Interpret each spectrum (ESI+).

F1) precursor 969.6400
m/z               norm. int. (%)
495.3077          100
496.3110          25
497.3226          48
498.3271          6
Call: Not annotated. Retention time: 5.1 min.

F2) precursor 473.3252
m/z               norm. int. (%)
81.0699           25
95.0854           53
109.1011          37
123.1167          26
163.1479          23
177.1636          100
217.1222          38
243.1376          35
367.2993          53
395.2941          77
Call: Best ion formula, uncertain: C29H45O5+. Estimated probability 0.79. Retention time: 5.1 min.
Peaks:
  81.0699 = C6H9+
  95.0854 = C7H11+
  109.1011 = C8H13+
  123.1167 = C9H15+
  163.1479 = C12H19+
  177.1636 = C13H21+
  217.1222 = C14H17O2+
  243.1376 = C16H19O2+
  367.2993 = C26H39O+
  395.2941 = C27H39O2+ loss of C2H6O3

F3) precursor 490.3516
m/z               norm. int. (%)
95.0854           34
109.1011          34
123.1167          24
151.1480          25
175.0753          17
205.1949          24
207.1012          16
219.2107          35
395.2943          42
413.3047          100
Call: C29H48NO5+; most likely C29H44O5 as [M+NH4]+. No structure assigned. Class: Prenol lipids. Estimated probability 0.99. Retention time: 5.1 min.
Peaks:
  95.0854 = C7H11+
  109.1011 = C8H13+
  123.1167 = C9H15+
  151.1480 = C11H19+
  175.0753 = C11H11O2+
  205.1949 = C15H25+
  207.1012 = C12H15O3+
  219.2107 = C16H27+
  395.2943 = C27H39O2+ loss of C2H9NO3
  413.3047 = C27H41O3+ loss of C2H7NO2

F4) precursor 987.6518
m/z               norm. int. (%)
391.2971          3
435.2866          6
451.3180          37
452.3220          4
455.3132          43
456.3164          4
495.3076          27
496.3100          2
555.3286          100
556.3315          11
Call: No annotation. Retention time: 5.1 min.

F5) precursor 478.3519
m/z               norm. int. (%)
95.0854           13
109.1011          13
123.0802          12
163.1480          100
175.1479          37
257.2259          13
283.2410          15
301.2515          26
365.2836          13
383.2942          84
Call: C28H48NO5+; most likely C28H44O5 as [M+NH4]+. No structure assigned. Estimated probability 0.98. Retention time: 5.1 min.
Peaks:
  95.0854 = C7H11+
  109.1011 = C8H13+
  123.0802 = C8H11O+
  163.1480 = C12H19+
  175.1479 = C13H19+
  257.2259 = C19H29+
  283.2410 = C21H31+
  301.2515 = C21H33O+
  365.2836 = C26H37O+
  383.2942 = C26H39O2+ loss of C2H9NO3

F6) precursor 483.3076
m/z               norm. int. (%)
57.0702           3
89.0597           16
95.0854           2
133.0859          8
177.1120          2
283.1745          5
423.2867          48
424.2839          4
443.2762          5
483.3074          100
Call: C28H44NaO5+; most likely C28H44O5 as [M+Na]+. No structure assigned. Another ion of the same compound would help confirm this. Estimated probability 0.91. Retention time: 5.1 min.
Peaks:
  57.0702 = C4H9+
  95.0854 = C7H11+
  423.2867 = C26H40NaO3+ loss of C2H4O2
  443.2762 = C25H40NaO5+ loss of C3H4
  483.3074 = C28H44NaO5+ (precursor)

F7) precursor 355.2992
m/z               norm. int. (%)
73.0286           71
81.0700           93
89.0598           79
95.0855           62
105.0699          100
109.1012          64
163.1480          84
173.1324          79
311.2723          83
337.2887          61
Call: The ion is C25H39O+. Estimated probability 1.00. Retention time: 5.2 min.
Peaks:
  81.0700 = C6H9+
  95.0855 = C7H11+
  105.0699 = C8H9+
  109.1012 = C8H13+
  163.1480 = C12H19+
  173.1324 = C13H17+
  311.2723 = C23H35+ loss of C2H4O
  337.2887 = C25H37+ loss of H2O

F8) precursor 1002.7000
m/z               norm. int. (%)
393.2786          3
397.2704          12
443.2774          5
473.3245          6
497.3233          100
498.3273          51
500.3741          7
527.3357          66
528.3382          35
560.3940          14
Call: No annotation. Retention time: 5.2 min.

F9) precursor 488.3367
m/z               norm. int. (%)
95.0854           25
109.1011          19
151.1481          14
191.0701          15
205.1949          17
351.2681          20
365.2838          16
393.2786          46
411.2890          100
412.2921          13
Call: The ion is C29H46NO5+. Estimated probability 1.00. Retention time: 5.3 min.
Peaks:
  95.0854 = C7H11+
  109.1011 = C8H13+
  151.1481 = C11H19+
  191.0701 = C11H11O3+
  205.1949 = C15H25+
  351.2681 = C25H35O+
  365.2838 = C26H37O+
  393.2786 = C27H37O2+ loss of C2H9NO3
  411.2890 = C27H39O3+ loss of C2H7NO2

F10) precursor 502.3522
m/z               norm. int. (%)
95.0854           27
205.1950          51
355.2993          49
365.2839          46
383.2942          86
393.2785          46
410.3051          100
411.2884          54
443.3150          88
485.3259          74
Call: The ion is C30H48NO5+. Estimated probability 0.99. Retention time: 5.3 min.
Peaks:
  95.0854 = C7H11+
  205.1950 = C15H25+
  355.2993 = C25H39O+
  365.2839 = C26H37O+
  383.2942 = C26H39O2+
  393.2785 = C27H37O2+
  410.3051 = C27H40NO2+ loss of C3H8O3
  411.2884 = C27H39O3+ loss of C3H9NO2
  443.3150 = C28H43O4+ loss of C2H5NO
  485.3259 = C30H45O5+ loss of NH3

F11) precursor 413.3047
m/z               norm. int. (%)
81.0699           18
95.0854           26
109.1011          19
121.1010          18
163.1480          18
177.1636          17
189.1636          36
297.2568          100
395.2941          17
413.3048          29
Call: The ion is C27H41O3+. May be an in-source fragment. Estimated probability 1.00. Retention time: 5.3 min.
Peaks:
  81.0699 = C6H9+
  95.0854 = C7H11+
  109.1011 = C8H13+
  121.1010 = C9H13+
  163.1480 = C12H19+
  177.1636 = C13H21+
  189.1636 = C14H21+
  297.2568 = C22H33+
  395.2941 = C27H39O2+ loss of H2O
  413.3048 = C27H41O3+ (precursor)

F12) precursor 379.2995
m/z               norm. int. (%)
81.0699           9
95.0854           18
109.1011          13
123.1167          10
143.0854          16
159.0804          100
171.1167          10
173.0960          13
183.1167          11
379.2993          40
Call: Best ion formula, uncertain: C27H39O+. Estimated probability 0.79. Retention time: 5.3 min.
Peaks:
  81.0699 = C6H9+
  95.0854 = C7H11+
  109.1011 = C8H13+
  123.1167 = C9H15+
  143.0854 = C11H11+
  159.0804 = C11H11O+
  171.1167 = C13H15+
  173.0960 = C12H13O+
  183.1167 = C14H15+
  379.2993 = C27H39O+ (precursor)

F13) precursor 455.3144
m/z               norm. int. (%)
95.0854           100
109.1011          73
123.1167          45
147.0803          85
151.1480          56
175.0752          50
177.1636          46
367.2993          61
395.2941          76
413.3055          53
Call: The ion is C29H43O4+. Estimated probability 0.98. Retention time: 5.3 min.
Peaks:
  95.0854 = C7H11+
  109.1011 = C8H13+
  123.1167 = C9H15+
  147.0803 = C10H11O+
  151.1480 = C11H19+
  175.0752 = C11H11O2+
  177.1636 = C13H21+
  367.2993 = C26H39O+ loss of C3H4O3
  395.2941 = C27H39O2+ loss of C2H4O2
  413.3055 = C27H41O3+ loss of C2H2O

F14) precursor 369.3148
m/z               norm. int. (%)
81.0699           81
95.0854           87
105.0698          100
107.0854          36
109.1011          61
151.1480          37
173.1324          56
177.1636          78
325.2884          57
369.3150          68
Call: The ion is C26H41O+. Estimated probability 0.99. Retention time: 5.3 min.
Peaks:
  81.0699 = C6H9+
  95.0854 = C7H11+
  105.0698 = C8H9+
  107.0854 = C8H11+
  109.1011 = C8H13+
  151.1480 = C11H19+
  173.1324 = C13H17+
  177.1636 = C13H21+
  325.2884 = C24H37+ loss of C2H4O
  369.3150 = C26H41O+ (precursor)

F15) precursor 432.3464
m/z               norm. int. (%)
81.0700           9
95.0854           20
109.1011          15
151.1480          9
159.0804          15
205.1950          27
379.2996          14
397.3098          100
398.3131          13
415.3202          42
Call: The ion is C27H46NO3+. Estimated probability 1.00. Retention time: 5.3 min.
Peaks:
  81.0700 = C6H9+
  95.0854 = C7H11+
  109.1011 = C8H13+
  151.1480 = C11H19+
  159.0804 = C11H11O+
  205.1950 = C15H25+
  379.2996 = C27H39O+ loss of 2 H2O + NH3
  397.3098 = C27H41O2+ loss of H2O + NH3
  415.3202 = C27H43O3+ loss of NH3

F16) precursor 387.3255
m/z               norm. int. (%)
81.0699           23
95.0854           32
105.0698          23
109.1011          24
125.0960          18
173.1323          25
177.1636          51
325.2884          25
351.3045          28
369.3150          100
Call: The ion is C26H43O2+. Estimated probability 1.00. Retention time: 5.3 min.
Peaks:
  81.0699 = C6H9+
  95.0854 = C7H11+
  105.0698 = C8H9+
  109.1011 = C8H13+
  125.0960 = C8H13O+
  173.1323 = C13H17+
  177.1636 = C13H21+
  325.2884 = C24H37+ loss of C2H6O2
  351.3045 = C26H39+ loss of 2 H2O
  369.3150 = C26H41O+ loss of H2O

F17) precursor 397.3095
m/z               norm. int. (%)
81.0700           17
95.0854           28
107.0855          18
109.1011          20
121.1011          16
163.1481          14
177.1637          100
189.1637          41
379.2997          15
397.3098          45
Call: The ion is C27H41O2+. Estimated probability 1.00. Retention time: 5.4 min.
Peaks:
  81.0700 = C6H9+
  95.0854 = C7H11+
  107.0855 = C8H11+
  109.1011 = C8H13+
  121.1011 = C9H13+
  163.1481 = C12H19+
  177.1637 = C13H21+
  189.1637 = C14H21+
  379.2997 = C27H39O+ loss of H2O
  397.3098 = C27H41O2+ (precursor)

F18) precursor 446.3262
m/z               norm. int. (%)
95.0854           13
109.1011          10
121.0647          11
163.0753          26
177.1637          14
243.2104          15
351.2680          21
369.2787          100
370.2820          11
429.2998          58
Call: The ion is C27H44NO4+. Estimated probability 1.00. Retention time: 5.4 min.
Peaks:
  95.0854 = C7H11+
  109.1011 = C8H13+
  121.0647 = C8H9O+
  163.0753 = C10H11O2+
  177.1637 = C13H21+
  243.2104 = C18H27+
  351.2680 = C25H35O+ loss of C2H9NO3
  369.2787 = C25H37O2+ loss of C2H7NO2
  429.2998 = C27H41O4+ loss of NH3

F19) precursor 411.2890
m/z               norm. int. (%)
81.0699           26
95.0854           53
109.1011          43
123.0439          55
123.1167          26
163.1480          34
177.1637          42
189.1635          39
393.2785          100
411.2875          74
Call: The ion is C27H39O3+. Estimated probability 1.00. Retention time: 5.4 min.
Peaks:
  81.0699 = C6H9+
  95.0854 = C7H11+
  109.1011 = C8H13+
  123.0439 = C7H7O2+
  123.1167 = C9H15+
  163.1480 = C12H19+
  177.1637 = C13H21+
  189.1635 = C14H21+
  393.2785 = C27H37O2+ loss of H2O
  411.2875 = C27H39O3+ (precursor)

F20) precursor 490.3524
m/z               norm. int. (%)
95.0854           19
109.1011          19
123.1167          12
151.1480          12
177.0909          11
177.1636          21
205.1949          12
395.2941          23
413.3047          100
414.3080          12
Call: C29H48NO5+; most likely C29H44O5 as [M+NH4]+. No structure assigned. Class: Prenol lipids. Estimated probability 0.99. Retention time: 5.4 min.
Peaks:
  95.0854 = C7H11+
  109.1011 = C8H13+
  123.1167 = C9H15+
  151.1480 = C11H19+
  177.0909 = C11H13O2+
  177.1636 = C13H21+
  205.1949 = C15H25+
  395.2941 = C27H39O2+ loss of C2H9NO3
  413.3047 = C27H41O3+ loss of C2H7NO2

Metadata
Source given for the study: environmental samples
Instrument: Q Exactive
Preparation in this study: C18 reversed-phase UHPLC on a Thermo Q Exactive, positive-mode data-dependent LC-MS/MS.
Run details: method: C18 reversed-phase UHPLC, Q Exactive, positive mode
Data set: EMP 500 Metabolomics
Keywords: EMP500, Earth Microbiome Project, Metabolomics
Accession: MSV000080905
